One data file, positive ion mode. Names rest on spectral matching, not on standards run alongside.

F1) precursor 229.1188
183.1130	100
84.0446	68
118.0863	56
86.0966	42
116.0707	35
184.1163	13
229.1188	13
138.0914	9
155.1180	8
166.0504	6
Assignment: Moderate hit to Pyroglutamylvaline, CC(C)C(NC(=O)C1CCC(=O)N1)C(=O)O; C10H16N2O4 as [M+H]+. The formula is firmer than the structure. (Organic acids and derivatives > Carboxylic acids and derivatives). Elutes at 0.9 min.
Peaks:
84.0446: C4H6NO+ (loss of C6H11NO3)
86.0966: C5H12N+ (loss of C5H5NO4)
116.0707: C5H10NO2+ (loss of C5H7NO2)
118.0863: C5H12NO2+ (loss of C5H5NO2)
138.0914: C8H12NO+ (loss of C2H5NO3)
155.1180: C8H15N2O+ (loss of C2H2O3)
183.1130: C9H15N2O2+ (loss of CH2O2)
229.1188: C10H17N2O4+ (precursor)

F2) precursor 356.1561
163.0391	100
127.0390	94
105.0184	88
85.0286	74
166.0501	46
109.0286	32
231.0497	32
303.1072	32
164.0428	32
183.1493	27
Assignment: Ion formula C13H26NO10+; adduct and structure open. Estimated probability 0.99. Elutes at 0.9 min.
Peaks:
85.0286: C4H5O2+
105.0184: C3H5O4+
109.0286: C6H5O2+
127.0390: C6H7O3+
163.0391: C9H7O3+ (loss of C4H19NO7)
166.0501: C8H8NO3+ (loss of C5H18O7)
303.1072: C13H19O8+ (loss of 2 H2O + NH3)

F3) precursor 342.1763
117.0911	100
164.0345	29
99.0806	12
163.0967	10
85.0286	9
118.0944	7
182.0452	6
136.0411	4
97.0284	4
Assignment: Ion formula C13H28NO9+; adduct and structure open. Class: Fatty Acyls. Estimated probability 0.97. Elutes at 1.0 min.
Peaks:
85.0286: C4H5O2+
97.0284: C5H5O2+
99.0806: C6H11O+
117.0911: C6H13O2+
163.0967: C7H15O4+ (loss of C6H13NO5)
164.0345: C8H6NO3+ (loss of C5H22O6)
182.0452: C8H8NO4+ (loss of C5H20O5)

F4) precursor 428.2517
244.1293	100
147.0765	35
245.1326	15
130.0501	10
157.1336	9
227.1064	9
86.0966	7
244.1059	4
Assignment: C19H34N5O6+; most likely C19H33N5O6 as [M+H]+. No structure assigned. Class: Polypeptides. Estimated probability 0.96. Elutes at 1.0 min.
Peaks:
86.0966: C5H12N+
130.0501: C5H8NO3+
147.0765: C5H11N2O3+
157.1336: C8H17N2O+
227.1064: C15H15O2+
244.1293: C10H18N3O4+ (loss of C9H16N2O2)
Chance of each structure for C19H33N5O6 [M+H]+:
CCC(C)C(NC(=O)C(C)N)C(=O)N1CCCC1C(=O)NC(CCC(N)=O)C(=O)O (in silico): 7%
CC(C)CC(NC(=O)C(C)N)C(=O)N1CCCC1C(=O)NC(CCC(N)=O)C(=O)O (in silico): 6%
something else: 87%

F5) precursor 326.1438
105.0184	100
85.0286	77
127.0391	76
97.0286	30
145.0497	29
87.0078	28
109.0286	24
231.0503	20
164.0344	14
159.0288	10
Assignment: C12H24NO9+; most likely C12H20O9 as [M+NH4]+. No structure assigned. Class: Organooxygen compounds. Estimated probability 0.98. Elutes at 1.0 min.
Peaks:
85.0286: C4H5O2+
87.0078: C3H3O3+
97.0286: C5H5O2+
105.0184: C3H5O4+
109.0286: C6H5O2+
127.0391: C6H7O3+ (loss of C6H17NO6)
145.0497: C6H9O4+ (loss of C6H15NO5)
159.0288: C6H7O5+ (loss of C6H17NO4)
164.0344: C8H6NO3+ (loss of C4H18O6)
231.0503: C9H11O7+ (loss of C3H13NO2)
Chance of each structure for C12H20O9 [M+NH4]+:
CC(C)OC1OC(COC(=O)CC(=O)O)C(O)C(O)C1O (in silico): 15%
CCCOC1OC(COC(=O)CC(=O)O)C(O)C(O)C1O (in silico): 7%
something else: 78%

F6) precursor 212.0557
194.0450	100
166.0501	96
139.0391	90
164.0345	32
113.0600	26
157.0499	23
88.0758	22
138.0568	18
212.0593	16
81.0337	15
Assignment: C9H10NO5+; most likely C9H9NO5 as [M+H]+. No structure assigned. Estimated probability 0.96. Elutes at 1.1 min.
Peaks:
81.0337: C5H5O+ (loss of C4H5NO4)
113.0600: C6H9O2+ (loss of C3HNO3)
139.0391: C7H7O3+ (loss of C2H3NO2)
157.0499: C7H9O4+ (loss of C2HNO)
164.0345: C8H6NO3+ (loss of CH4O2)
166.0501: C8H8NO3+ (loss of CH2O2)
194.0450: C9H8NO4+ (loss of H2O)
Chance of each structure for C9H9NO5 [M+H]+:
DIMBOA, COc1ccc2c(c1)OC(O)C(=O)N2O: 32%
something else: 68%

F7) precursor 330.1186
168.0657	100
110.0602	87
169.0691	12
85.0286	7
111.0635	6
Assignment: C14H20NO8+; most likely C14H19NO8 as [M+H]+. No structure assigned. Class: Organooxygen compounds. Estimated probability 1.00. Elutes at 1.2 min.
Peaks:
85.0286: C4H5O2+
110.0602: C6H8NO+
168.0657: C8H10NO3+ (loss of C6H10O5)
Chance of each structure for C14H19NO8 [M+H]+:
O=C(CO)Nc1ccccc1OC1OC(CO)C(O)C(O)C1O (in silico): 17%
O=C(CO)Nc1ccc(OC2OC(CO)C(O)C(O)C2O)cc1 (in silico): 3%
something else: 80%

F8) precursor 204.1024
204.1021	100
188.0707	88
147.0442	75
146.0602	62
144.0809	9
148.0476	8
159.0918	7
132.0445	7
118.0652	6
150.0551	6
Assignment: Ion formula C12H14NO2+; adduct and structure open. Estimated probability 1.00. Elutes at 1.2 min.
Peaks:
118.0652: C8H8N+ (loss of C4H6O2)
132.0445: C8H6NO+ (loss of C4H8O)
144.0809: C10H10N+ (loss of C2H4O2)
146.0602: C9H8NO+ (loss of C3H6O)
147.0442: C9H7O2+ (loss of C3H7N)
150.0551: C8H8NO2+ (loss of C4H6)
188.0707: C11H10NO2+ (loss of CH4)
204.1021: C12H14NO2+ (precursor)
Chance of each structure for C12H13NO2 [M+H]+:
N-cyclopropyl-3-(4-hydroxyphenyl)prop-2-enamide, O=C(C=Cc1ccc(O)cc1)NC1CC1: 45%
4-(5-hydroxy-1H-indol-3-yl)butan-2-one, CC(=O)CCc1c[nH]c2ccc(O)cc12: 5%
3-(4-hydroxyphenyl)-N-prop-2-enylprop-2-enamide, C=CCNC(=O)C=Cc1ccc(O)cc1: 5%
something else: 45%

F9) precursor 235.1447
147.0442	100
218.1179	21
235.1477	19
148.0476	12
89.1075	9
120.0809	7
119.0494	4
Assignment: Level 3: C13H18N2O2 | [M+H]+ | Coumaroyl putrescin or isomer | NCCCCNC(=O)C=Cc1ccc(O)cc1. Compound class: Phenylpropanoids and polyketides > Cinnamic acids and derivatives. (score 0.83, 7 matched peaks). Elutes at 1.4 min.
Peaks:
89.1075: C4H13N2+ (loss of C9H6O2)
119.0494: C8H7O+ (loss of C5H12N2O)
147.0442: C9H7O2+ (loss of C4H12N2)
218.1179: C13H16NO2+ (loss of NH3)

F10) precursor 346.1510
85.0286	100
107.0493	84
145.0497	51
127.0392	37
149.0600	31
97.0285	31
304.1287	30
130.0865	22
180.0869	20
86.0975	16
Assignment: Ion formula C15H24NO8+; adduct and structure open. Class: Organooxygen compounds. Estimated probability 1.00. Elutes at 1.4 min.
Peaks:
85.0286: C4H5O2+
97.0285: C5H5O2+
107.0493: C7H7O+
127.0392: C6H7O3+
145.0497: C6H9O4+
149.0600: C9H9O2+ (loss of C6H15NO6)
180.0869: C6H14NO5+ (loss of C9H10O3)

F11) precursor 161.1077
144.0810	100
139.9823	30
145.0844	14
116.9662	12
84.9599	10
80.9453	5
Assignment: C10H13N2+; most likely C10H12N2 as [M+H]+. No structure assigned. Class: Indoles and derivatives. Estimated probability 0.98. Elutes at 1.4 min.
Peaks:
144.0810: C10H10N+ (loss of NH3)
Chance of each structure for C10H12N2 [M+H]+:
Tryptamine, NCCc1c[nH]c2ccccc12: 38%
1-(1H-indol-3-yl)ethanamine, CC(N)c1c[nH]c2ccccc12: 3%
something else: 59%

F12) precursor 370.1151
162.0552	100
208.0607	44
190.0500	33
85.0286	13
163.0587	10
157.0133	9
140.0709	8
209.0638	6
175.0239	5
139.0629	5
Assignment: C16H20NO9+; most likely C16H19NO9 as [M+H]+. No structure assigned. Estimated probability 0.98. Elutes at 1.5 min.
Peaks:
85.0286: C4H5O2+
140.0709: C7H10NO2+
157.0133: C6H5O5+
162.0552: C9H8NO2+
175.0239: C6H7O6+ (loss of C10H13NO3)
190.0500: C10H8NO3+ (loss of C6H12O6)
208.0607: C10H10NO4+ (loss of C6H10O5)
Chance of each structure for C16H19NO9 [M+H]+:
7-hydroxy-2-oxindole-3-acetic acid beta-glucoside, O=C(O)CC1C(=O)Nc2c(OC3OC(CO)C(O)C(O)C3O)cccc21: 15%
something else: 85%

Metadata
Sample origin: Zea mays
Acquired on: Q-Exactive
Preparation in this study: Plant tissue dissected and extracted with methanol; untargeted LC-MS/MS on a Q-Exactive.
Extract: methanol
Material: corn plant tissue
Treatment: untreated control
Project: Corn-Bacillus Interaction V
